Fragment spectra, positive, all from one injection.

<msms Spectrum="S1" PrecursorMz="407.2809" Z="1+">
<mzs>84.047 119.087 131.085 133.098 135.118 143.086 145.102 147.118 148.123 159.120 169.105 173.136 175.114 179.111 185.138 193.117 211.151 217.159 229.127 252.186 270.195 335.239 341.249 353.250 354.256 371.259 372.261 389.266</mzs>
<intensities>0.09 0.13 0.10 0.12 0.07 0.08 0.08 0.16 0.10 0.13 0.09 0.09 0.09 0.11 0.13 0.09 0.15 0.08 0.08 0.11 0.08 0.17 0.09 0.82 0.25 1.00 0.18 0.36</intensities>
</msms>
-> The ion is C24H39O5+. Likely class: Steroids and steroid derivatives. Confidence 1.00. It comes off at 3.8 min.
Peak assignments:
119.087 C9H11+
131.085 C10H11+
135.118 C10H15+
143.086 C11H11+
145.102 C11H13+
147.118 C11H15+
175.114 C12H15O+
211.151 C16H19+ (loss of C8H20O5)
217.159 C15H21O+ (loss of C9H18O4)
335.239 C24H31O+ (loss of H8O4)
341.249 C23H33O2+ (loss of CH6O3)
353.250 C24H33O2+ (loss of 3 H2O)
371.259 C24H35O3+ (loss of 2 H2O)
389.266 C24H37O4+ (loss of H2O)

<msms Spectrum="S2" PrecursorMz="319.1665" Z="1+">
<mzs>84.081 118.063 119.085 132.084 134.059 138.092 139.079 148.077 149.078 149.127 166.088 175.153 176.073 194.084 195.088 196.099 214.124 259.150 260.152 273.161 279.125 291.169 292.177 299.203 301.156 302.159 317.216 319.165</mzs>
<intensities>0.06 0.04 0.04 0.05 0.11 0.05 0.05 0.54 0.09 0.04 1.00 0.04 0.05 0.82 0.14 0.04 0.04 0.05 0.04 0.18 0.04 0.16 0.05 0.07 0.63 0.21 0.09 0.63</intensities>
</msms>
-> The ion is C17H23N2O4+. Confidence 1.00. It comes off at 3.8 min.
Peak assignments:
84.081 C5H10N+
119.085 C9H11+
138.092 C8H12NO+ (loss of C9H11NO3)
148.077 C9H10NO+ (loss of C8H13NO3)
166.088 C9H12NO2+ (loss of C8H11NO2)
176.073 C10H10NO2+ (loss of C7H13NO2)
194.084 C10H12NO3+ (loss of C7H11NO)
196.099 C10H14NO3+ (loss of C7H9NO)
273.161 C16H21N2O2+ (loss of CH2O2)
291.169 C16H23N2O3+ (loss of CO)
301.156 C17H21N2O3+ (loss of H2O)
319.165 C17H23N2O4+ precursor

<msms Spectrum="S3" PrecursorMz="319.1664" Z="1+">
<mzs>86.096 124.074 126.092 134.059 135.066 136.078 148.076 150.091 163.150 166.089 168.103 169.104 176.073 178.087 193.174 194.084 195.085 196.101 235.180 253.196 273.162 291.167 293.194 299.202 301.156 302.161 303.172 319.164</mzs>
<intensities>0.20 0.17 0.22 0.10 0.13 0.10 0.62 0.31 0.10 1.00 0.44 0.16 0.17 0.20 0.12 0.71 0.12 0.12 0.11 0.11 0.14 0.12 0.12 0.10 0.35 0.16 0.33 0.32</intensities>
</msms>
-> The ion is C17H23N2O4+. Confidence 0.99. It comes off at 3.9 min.
Peak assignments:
86.096 C5H12N+
124.074 C7H10NO+ (loss of C10H13NO3)
126.092 C7H12NO+ (loss of C10H11NO3)
134.059 C8H8NO+ (loss of C9H15NO3)
135.066 C5H11O4+ (loss of C12H12N2)
136.078 C8H10NO+ (loss of C9H13NO3)
148.076 C9H10NO+ (loss of C8H13NO3)
150.091 C9H12NO+ (loss of C8H11NO3)
163.150 C12H19+ (loss of C5H4N2O4)
166.089 C9H12NO2+ (loss of C8H11NO2)
168.103 C9H14NO2+ (loss of C8H9NO2)
176.073 C10H10NO2+ (loss of C7H13NO2)
178.087 C10H12NO2+ (loss of C7H11NO2)
194.084 C10H12NO3+ (loss of C7H11NO)
235.180 C14H23N2O+ (loss of C3O3)
273.162 C16H21N2O2+ (loss of CH2O2)
301.156 C17H21N2O3+ (loss of H2O)
319.164 C17H23N2O4+ precursor

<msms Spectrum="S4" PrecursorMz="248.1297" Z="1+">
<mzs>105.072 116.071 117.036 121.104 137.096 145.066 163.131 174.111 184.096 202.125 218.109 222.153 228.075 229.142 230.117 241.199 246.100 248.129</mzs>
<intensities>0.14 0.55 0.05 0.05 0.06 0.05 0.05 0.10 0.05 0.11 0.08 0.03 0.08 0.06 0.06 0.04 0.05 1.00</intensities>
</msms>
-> Ion C14H18NO3+, likely [M+H]+ of C14H17NO3; structure open. Likely class: Carboxylic acids and derivatives. Confidence 0.90. It comes off at 3.9 min.
Ranked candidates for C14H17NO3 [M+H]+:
1-(3-phenylpropanoyl)pyrrolidine-2-carboxylic acid, O=C(O)C1CCCN1C(=O)CCc1ccccc1: 13%
something else: 87%
Peak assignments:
105.072 C8H9+ (loss of C6H9NO3)
116.071 C5H10NO2+ (loss of C9H8O)
137.096 C9H13O+ (loss of C5H5NO2)
145.066 C10H9O+ (loss of C4H9NO2)
184.096 C9H14NO3+ (loss of C5H4)
202.125 C13H16NO+ (loss of CH2O2)
230.117 C14H16NO2+ (loss of H2O)
248.129 C14H18NO3+ precursor

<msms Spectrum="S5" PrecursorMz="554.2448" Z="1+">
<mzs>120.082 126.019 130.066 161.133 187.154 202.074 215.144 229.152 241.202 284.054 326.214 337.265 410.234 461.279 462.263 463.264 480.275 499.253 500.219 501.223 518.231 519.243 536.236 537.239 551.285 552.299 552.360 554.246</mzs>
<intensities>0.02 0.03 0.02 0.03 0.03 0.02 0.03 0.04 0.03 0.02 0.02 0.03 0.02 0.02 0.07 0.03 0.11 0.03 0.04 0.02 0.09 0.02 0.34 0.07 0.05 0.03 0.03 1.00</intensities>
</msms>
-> Formula only (level 4): ion C27H34FN7O3P+; adduct uncertain. It comes off at 4.0 min.
Peak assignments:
461.279 C27H34FN6+ (loss of NO3P)
554.246 C27H34FN7O3P+ precursor

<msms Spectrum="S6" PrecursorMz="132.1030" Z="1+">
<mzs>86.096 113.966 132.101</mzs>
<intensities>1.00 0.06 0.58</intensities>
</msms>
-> Ion C6H14NO2+, likely [M+H]+ of C6H13NO2; structure open. Likely class: Carboxylic acids and derivatives. Confidence 0.98. It comes off at 4.1 min.
Ranked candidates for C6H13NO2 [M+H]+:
Leucine, CC(C)CC(N)C(=O)O: 15%
Isoleucine, CCC(C)C(N)C(=O)O: 4%
something else: 81%
Peak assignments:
86.096 C5H12N+ (loss of CH2O2)
132.101 C6H14NO2+ precursor

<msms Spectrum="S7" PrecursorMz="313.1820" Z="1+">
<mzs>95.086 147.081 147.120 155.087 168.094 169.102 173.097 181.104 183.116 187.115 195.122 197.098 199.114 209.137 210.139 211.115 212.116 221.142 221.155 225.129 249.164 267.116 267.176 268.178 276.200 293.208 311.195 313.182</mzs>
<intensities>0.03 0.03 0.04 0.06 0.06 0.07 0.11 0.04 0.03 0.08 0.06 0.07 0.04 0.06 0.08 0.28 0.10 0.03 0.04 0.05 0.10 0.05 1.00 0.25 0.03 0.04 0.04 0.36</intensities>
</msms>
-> The ion is C20H25O3+. Confidence 1.00. It comes off at 4.1 min.
Peak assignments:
155.087 C12H11+ (loss of C8H14O3)
169.102 C13H13+ (loss of C7H12O3)
173.097 C12H13O+ (loss of C8H12O2)
187.115 C13H15O+ (loss of C7H10O2)
197.098 C14H13O+ (loss of C6H12O2)
211.115 C15H15O+ (loss of C5H10O2)
225.129 C16H17O+ (loss of C4H8O2)
249.164 C19H21+ (loss of CH2O2 + H2O)
267.176 C19H23O+ (loss of CH2O2)
313.182 C20H25O3+ precursor

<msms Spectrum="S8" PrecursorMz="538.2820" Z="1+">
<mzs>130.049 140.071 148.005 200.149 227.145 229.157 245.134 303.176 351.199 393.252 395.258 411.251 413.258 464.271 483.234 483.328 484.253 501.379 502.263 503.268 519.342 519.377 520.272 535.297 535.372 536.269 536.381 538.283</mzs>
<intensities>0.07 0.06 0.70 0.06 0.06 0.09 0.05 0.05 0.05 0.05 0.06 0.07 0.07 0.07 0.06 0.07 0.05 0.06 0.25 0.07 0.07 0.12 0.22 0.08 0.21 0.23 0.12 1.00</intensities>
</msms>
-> The ion is C26H45NNaO7S+. Likely class: Steroids and steroid derivatives. Confidence 0.96. It comes off at 4.1 min.
Peak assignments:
130.049 C3H9NNaO3+
140.071 C7H10NO2+
200.149 C11H22NS+
229.157 C14H22NaO+
520.272 C26H43NNaO6S+ (loss of H2O)
538.283 C26H45NNaO7S+ precursor

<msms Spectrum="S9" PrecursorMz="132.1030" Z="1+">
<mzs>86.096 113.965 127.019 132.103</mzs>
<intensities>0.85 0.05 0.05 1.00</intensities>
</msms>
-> Ion C6H14NO2+, likely [M+H]+ of C6H13NO2; structure open. Likely class: Carboxylic acids and derivatives. Confidence 0.90. It comes off at 4.2 min.
Ranked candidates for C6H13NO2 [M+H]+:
Isoleucine, CCC(C)C(N)C(=O)O: 30%
Leucine, CC(C)CC(N)C(=O)O: 5%
something else: 65%
Peak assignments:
86.096 C5H12N+ (loss of CH2O2)
132.103 C6H14NO2+ precursor

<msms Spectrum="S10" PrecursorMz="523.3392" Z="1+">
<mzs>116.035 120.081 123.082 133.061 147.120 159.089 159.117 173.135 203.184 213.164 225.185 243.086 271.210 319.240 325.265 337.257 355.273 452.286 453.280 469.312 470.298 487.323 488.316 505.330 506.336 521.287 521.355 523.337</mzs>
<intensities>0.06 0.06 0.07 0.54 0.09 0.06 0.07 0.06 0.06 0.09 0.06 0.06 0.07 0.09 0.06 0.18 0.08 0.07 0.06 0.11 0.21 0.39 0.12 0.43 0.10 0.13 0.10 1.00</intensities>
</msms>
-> Ion C28H47N2O7+, likely [M+H]+ of C28H46N2O7; structure open. Likely class: Steroids and steroid derivatives. Confidence 0.92. It comes off at 4.2 min.
Peak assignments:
116.035 C4H6NO3+
120.081 C8H10N+
123.082 C8H11O+
133.061 C4H9N2O3+
159.117 C12H15+
173.135 C13H17+
213.164 C16H21+
225.185 C14H25O2+
243.086 C11H15O6+
319.240 C19H31N2O2+
325.265 C22H33N2+ (loss of C6H14O7)
337.257 C17H37O6+ (loss of C11H10N2O)
452.286 C28H38NO4+ (loss of H9NO3)
453.280 C27H37N2O4+ (loss of CH10O3)
469.312 C28H41N2O4+ (loss of 3 H2O)
470.298 C28H40NO5+ (loss of 2 H2O + NH3)
487.323 C28H43N2O5+ (loss of 2 H2O)
505.330 C28H45N2O6+ (loss of H2O)
523.337 C28H47N2O7+ precursor

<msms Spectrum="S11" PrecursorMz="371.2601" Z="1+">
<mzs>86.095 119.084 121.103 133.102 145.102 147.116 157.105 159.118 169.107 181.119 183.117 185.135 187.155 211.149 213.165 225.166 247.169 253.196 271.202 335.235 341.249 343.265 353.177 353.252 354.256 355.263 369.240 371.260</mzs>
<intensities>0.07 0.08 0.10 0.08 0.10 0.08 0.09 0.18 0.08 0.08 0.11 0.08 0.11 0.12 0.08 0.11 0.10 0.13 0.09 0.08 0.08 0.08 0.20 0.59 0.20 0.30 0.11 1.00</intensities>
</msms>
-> Formula only (level 4): ion C24H35O3+; adduct uncertain. It comes off at 4.3 min.
Peak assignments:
121.103 C9H13+
133.102 C10H13+
145.102 C11H13+
159.118 C12H15+
183.117 C14H15+ (loss of C10H20O3)
185.135 C14H17+ (loss of C10H18O3)
211.149 C16H19+ (loss of C8H16O3)
213.165 C16H21+ (loss of C8H14O3)
225.166 C17H21+ (loss of C7H14O3)
247.169 C16H23O2+ (loss of C8H12O)
253.196 C19H25+ (loss of C5H10O3)
335.235 C24H31O+ (loss of 2 H2O)
341.249 C23H33O2+ (loss of CH2O)
343.265 C23H35O2+ (loss of CO)
353.252 C24H33O2+ (loss of H2O)
371.260 C24H35O3+ precursor

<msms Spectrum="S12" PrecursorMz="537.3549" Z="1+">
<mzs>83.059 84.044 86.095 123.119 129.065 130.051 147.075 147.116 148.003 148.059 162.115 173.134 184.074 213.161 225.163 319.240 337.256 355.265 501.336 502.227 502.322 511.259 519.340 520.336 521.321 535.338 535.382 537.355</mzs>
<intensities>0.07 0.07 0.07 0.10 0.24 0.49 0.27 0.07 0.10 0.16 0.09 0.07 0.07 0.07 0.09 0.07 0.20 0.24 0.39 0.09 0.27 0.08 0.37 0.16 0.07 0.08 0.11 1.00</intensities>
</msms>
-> The ion is C29H49N2O7+. Likely class: Steroids and steroid derivatives. Confidence 0.99. It comes off at 4.3 min.
Peak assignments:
83.059 C4H7N2+
84.044 C4H6NO+
86.095 C5H12N+
129.065 C5H9N2O2+
130.051 C5H8NO3+
147.116 C11H15+
148.059 C5H10NO4+
162.115 C7H16NO3+
173.134 C13H17+
213.161 C11H21N2O2+
319.240 C19H31N2O2+
501.336 C29H45N2O5+ (loss of 2 H2O)
502.322 C29H44NO6+ (loss of H2O + NH3)
519.340 C29H47N2O6+ (loss of H2O)
521.321 C28H45N2O7+ (loss of CH4)
537.355 C29H49N2O7+ precursor

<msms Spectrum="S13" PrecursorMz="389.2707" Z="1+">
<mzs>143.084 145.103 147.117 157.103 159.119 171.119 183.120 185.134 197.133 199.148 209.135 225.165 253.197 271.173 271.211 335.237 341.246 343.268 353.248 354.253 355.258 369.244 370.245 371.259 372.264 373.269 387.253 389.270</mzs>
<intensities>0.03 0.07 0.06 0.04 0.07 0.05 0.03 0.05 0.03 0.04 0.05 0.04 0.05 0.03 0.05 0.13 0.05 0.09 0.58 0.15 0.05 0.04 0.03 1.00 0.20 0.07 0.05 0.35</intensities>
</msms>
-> The ion is C24H37O4+. Likely class: Steroids and steroid derivatives. Confidence 1.00. It comes off at 4.3 min.
Peak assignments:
145.103 C11H13+
147.117 C11H15+
157.103 C12H13+
159.119 C12H15+
171.119 C13H15+
185.134 C14H17+
199.148 C15H19+ (loss of C9H18O4)
209.135 C16H17+ (loss of C8H20O4)
225.165 C17H21+ (loss of C7H16O4)
253.197 C19H25+ (loss of C5H12O4)
335.237 C24H31O+ (loss of 3 H2O)
341.246 C23H33O2+ (loss of CH4O2)
343.268 C23H35O2+ (loss of CH2O2)
353.248 C24H33O2+ (loss of 2 H2O)
371.259 C24H35O3+ (loss of H2O)
389.270 C24H37O4+ precursor

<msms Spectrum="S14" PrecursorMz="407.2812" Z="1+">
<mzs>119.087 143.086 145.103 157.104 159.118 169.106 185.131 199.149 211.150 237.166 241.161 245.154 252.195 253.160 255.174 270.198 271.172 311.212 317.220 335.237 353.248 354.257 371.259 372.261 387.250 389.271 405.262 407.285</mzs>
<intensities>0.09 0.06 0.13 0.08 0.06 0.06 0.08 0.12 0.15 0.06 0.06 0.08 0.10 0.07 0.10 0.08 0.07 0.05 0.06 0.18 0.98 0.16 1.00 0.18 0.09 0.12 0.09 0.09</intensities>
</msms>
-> The ion is C24H39O5+. Likely class: Steroids and steroid derivatives. Confidence 1.00. It comes off at 4.3 min.
Peak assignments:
119.087 C9H11+
143.086 C11H11+
145.103 C11H13+
157.104 C12H13+
159.118 C12H15+
199.149 C15H19+
211.150 C16H19+ (loss of C8H20O5)
245.154 C16H21O2+ (loss of C8H18O3)
335.237 C24H31O+ (loss of H8O4)
353.248 C24H33O2+ (loss of 3 H2O)
371.259 C24H35O3+ (loss of 2 H2O)
389.271 C24H37O4+ (loss of H2O)
407.285 C24H39O5+ precursor

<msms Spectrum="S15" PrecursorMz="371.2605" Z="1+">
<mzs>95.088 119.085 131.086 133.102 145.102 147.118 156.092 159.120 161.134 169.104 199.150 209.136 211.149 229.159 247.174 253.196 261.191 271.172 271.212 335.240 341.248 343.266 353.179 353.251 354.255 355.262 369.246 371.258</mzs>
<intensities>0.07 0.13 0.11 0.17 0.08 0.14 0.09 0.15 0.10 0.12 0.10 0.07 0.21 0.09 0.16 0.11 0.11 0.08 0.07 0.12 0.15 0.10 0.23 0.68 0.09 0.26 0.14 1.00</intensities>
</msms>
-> The ion is C24H35O3+. Likely class: Steroids and steroid derivatives. Possibly formed in the source. Confidence 0.98. It comes off at 4.3 min.
Peak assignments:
119.085 C9H11+
131.086 C10H11+
133.102 C10H13+
145.102 C11H13+
147.118 C11H15+
161.134 C12H17+
169.104 C13H13+
199.150 C15H19+ (loss of C9H16O3)
211.149 C16H19+ (loss of C8H16O3)
229.159 C16H21O+ (loss of C8H14O2)
253.196 C19H25+ (loss of C5H10O3)
271.172 C18H23O2+ (loss of C6H12O)
335.240 C24H31O+ (loss of 2 H2O)
341.248 C23H33O2+ (loss of CH2O)
343.266 C23H35O2+ (loss of CO)
353.251 C24H33O2+ (loss of H2O)
371.258 C24H35O3+ precursor

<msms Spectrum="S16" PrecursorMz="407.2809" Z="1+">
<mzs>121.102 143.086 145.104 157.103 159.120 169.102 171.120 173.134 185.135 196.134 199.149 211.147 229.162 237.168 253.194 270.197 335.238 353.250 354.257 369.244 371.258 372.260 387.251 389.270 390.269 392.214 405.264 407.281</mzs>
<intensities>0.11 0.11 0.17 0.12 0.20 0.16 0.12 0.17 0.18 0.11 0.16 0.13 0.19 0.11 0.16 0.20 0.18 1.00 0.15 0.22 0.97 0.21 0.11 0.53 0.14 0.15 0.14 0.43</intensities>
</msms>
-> The ion is C24H39O5+. Likely class: Steroids and steroid derivatives. Confidence 1.00. It comes off at 4.3 min.
Peak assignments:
121.102 C9H13+
143.086 C11H11+
157.103 C12H13+
169.102 C13H13+
173.134 C13H17+
185.135 C14H17+
199.149 C15H19+
211.147 C16H19+ (loss of C8H20O5)
229.162 C16H21O+ (loss of C8H18O4)
237.168 C11H25O5+ (loss of C13H14)
335.238 C24H31O+ (loss of H8O4)
353.250 C24H33O2+ (loss of 3 H2O)
371.258 C24H35O3+ (loss of 2 H2O)
389.270 C24H37O4+ (loss of H2O)
407.281 C24H39O5+ precursor

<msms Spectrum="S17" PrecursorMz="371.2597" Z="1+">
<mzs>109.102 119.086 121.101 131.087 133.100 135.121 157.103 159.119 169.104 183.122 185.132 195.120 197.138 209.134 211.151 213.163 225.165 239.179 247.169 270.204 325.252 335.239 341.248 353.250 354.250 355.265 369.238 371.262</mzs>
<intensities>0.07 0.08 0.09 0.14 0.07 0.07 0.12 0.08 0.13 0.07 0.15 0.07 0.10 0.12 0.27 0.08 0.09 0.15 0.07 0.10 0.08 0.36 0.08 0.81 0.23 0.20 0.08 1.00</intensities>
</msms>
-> The ion is C24H35O3+. Likely class: Steroids and steroid derivatives. Possibly formed in the source. Confidence 0.99. It comes off at 4.4 min.
Peak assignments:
109.102 C8H13+
119.086 C9H11+
121.101 C9H13+
131.087 C10H11+
157.103 C12H13+
159.119 C12H15+
185.132 C14H17+ (loss of C10H18O3)
195.120 C15H15+ (loss of C9H20O3)
209.134 C16H17+ (loss of C8H18O3)
211.151 C16H19+ (loss of C8H16O3)
213.163 C16H21+ (loss of C8H14O3)
225.165 C17H21+ (loss of C7H14O3)
239.179 C18H23+ (loss of C6H12O3)
247.169 C16H23O2+ (loss of C8H12O)
325.252 C23H33O+ (loss of CH2O2)
335.239 C24H31O+ (loss of 2 H2O)
341.248 C23H33O2+ (loss of CH2O)
353.250 C24H33O2+ (loss of H2O)
371.262 C24H35O3+ precursor

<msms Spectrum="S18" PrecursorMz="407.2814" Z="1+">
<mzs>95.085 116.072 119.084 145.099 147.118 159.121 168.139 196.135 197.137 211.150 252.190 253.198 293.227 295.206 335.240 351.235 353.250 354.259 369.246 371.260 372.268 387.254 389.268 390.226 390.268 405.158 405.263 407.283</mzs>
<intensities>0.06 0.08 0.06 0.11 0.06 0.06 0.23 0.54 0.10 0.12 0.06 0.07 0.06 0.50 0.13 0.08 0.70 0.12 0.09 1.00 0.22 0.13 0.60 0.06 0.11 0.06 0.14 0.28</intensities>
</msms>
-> Ion C24H39O5+, likely [M+H]+ of C24H38O5; structure open. Likely class: Steroids and steroid derivatives. Confidence 0.93. It comes off at 4.4 min.
Peak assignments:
95.085 C7H11+
147.118 C11H15+
211.150 C16H19+ (loss of C8H20O5)
293.227 C22H29+ (loss of C2H10O5)
295.206 C21H27O+ (loss of C3H12O4)
335.240 C24H31O+ (loss of H8O4)
353.250 C24H33O2+ (loss of 3 H2O)
371.260 C24H35O3+ (loss of 2 H2O)
389.268 C24H37O4+ (loss of H2O)
407.283 C24H39O5+ precursor

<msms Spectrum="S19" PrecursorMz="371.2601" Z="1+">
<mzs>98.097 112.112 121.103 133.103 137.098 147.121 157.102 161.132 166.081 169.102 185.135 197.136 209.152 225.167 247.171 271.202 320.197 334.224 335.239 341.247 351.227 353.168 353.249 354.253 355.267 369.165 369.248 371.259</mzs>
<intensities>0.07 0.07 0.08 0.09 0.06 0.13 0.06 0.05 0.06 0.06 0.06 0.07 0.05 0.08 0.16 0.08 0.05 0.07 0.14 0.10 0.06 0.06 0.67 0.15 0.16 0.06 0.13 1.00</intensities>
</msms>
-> The ion is C24H35O3+. Possibly formed in the source. Confidence 0.97. It comes off at 4.4 min.
Peak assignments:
121.103 C9H13+
133.103 C10H13+
137.098 C9H13O+
157.102 C12H13+
161.132 C12H17+
169.102 C13H13+
185.135 C14H17+ (loss of C10H18O3)
225.167 C17H21+ (loss of C7H14O3)
247.171 C16H23O2+ (loss of C8H12O)
335.239 C24H31O+ (loss of 2 H2O)
341.247 C23H33O2+ (loss of CH2O)
353.249 C24H33O2+ (loss of H2O)
371.259 C24H35O3+ precursor

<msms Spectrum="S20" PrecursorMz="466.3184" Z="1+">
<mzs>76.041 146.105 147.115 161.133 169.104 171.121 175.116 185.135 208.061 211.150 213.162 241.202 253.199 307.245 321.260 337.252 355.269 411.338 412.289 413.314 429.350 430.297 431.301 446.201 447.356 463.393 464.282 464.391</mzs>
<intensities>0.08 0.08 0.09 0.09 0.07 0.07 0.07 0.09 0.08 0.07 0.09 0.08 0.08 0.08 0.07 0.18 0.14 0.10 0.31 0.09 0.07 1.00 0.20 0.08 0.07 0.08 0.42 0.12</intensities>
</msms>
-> The ion is C26H44NO6+. Likely class: Steroids and steroid derivatives. Confidence 0.98. It comes off at 4.6 min.
Peak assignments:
76.041 C2H6NO2+
161.133 C12H17+
185.135 C14H17+
208.061 C10H10NO4+
211.150 C16H19+
253.199 C19H25+
307.245 C23H31+ (loss of C3H13NO6)
321.260 C24H33+ (loss of C2H11NO6)
337.252 C24H33O+ (loss of C2H11NO5)
355.269 C24H35O2+ (loss of C2H9NO4)
412.289 C26H38NO3+ (loss of 3 H2O)
430.297 C26H40NO4+ (loss of 2 H2O)

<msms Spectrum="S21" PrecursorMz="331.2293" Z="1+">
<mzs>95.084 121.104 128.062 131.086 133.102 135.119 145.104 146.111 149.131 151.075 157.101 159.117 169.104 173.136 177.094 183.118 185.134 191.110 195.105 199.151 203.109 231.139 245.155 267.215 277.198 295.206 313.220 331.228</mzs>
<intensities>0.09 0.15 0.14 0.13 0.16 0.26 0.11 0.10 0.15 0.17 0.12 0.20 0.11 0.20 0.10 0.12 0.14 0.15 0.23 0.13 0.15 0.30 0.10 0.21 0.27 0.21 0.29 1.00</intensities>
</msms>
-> Best ion formula, uncertain: C21H31O3+. Confidence 0.84. It comes off at 4.6 min.
Peak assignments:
121.104 C9H13+
131.086 C10H11+
133.102 C10H13+ (loss of C11H18O3)
135.119 C10H15+ (loss of C11H16O3)
151.075 C9H11O2+ (loss of C12H20O)
157.101 C12H13+ (loss of C9H18O3)
159.117 C12H15+ (loss of C9H16O3)
177.094 C11H13O2+ (loss of C10H18O)
183.118 C14H15+ (loss of C7H16O3)
185.134 C14H17+ (loss of C7H14O3)
199.151 C15H19+ (loss of C6H12O3)
203.109 C13H15O2+ (loss of C8H16O)
231.139 C15H19O2+ (loss of C6H12O)
245.155 C16H21O2+ (loss of C5H10O)
267.215 C20H27+ (loss of CH2O2 + H2O)
277.198 C21H25+ (loss of 3 H2O)
295.206 C21H27O+ (loss of 2 H2O)
313.220 C21H29O2+ (loss of H2O)
331.228 C21H31O3+ precursor

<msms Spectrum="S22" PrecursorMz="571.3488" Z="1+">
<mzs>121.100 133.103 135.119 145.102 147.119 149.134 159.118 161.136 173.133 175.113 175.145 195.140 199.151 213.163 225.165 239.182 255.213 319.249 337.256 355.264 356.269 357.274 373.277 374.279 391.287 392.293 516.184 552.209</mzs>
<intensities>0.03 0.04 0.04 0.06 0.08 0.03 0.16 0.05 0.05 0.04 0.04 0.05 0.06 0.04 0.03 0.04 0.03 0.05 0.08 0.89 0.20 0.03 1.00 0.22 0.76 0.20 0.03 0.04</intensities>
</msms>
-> Ion C30H51O10+, likely [M+H]+ of C30H50O10; structure open. Likely class: Steroids and steroid derivatives. Confidence 0.95. It comes off at 4.6 min.
Ranked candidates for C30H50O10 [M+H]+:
CC(CCC(=O)O)C1CCC2C3C(O)C(OC4OC(CO)C(O)C(O)C4O)C4CC(O)CCC4(C)C3CCC12C (in silico): 9%
CC(CCC(=O)O)C1CCC2C3C(O)C(O)C4CC(OC5OC(CO)C(O)C(O)C5O)CCC4(C)C3CCC12C: 6%
something else: 85%
Peak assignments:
145.102 C11H13+
147.119 C11H15+
159.118 C12H15+
173.133 C13H17+
195.140 C12H19O2+
199.151 C15H19+
213.163 C16H21+
319.249 C17H35O5+
373.277 C24H37O3+ (loss of C6H14O7)
391.287 C24H39O4+ (loss of C6H12O6)

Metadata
Organism: Mus musculus
Mass spectrometer: maXis
Preparation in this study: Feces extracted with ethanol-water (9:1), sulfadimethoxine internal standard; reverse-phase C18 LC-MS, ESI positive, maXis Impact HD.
Sample metadata: strain: C57Bl/6; method: reverse phase C18, ESI positive, maXis Impact HD; antibiotics: none; extract: ethanol-water (9:1); time: 6 months; material: feces; treatment: high-fat diet; health: NASH, obese, no b or t cells
Study: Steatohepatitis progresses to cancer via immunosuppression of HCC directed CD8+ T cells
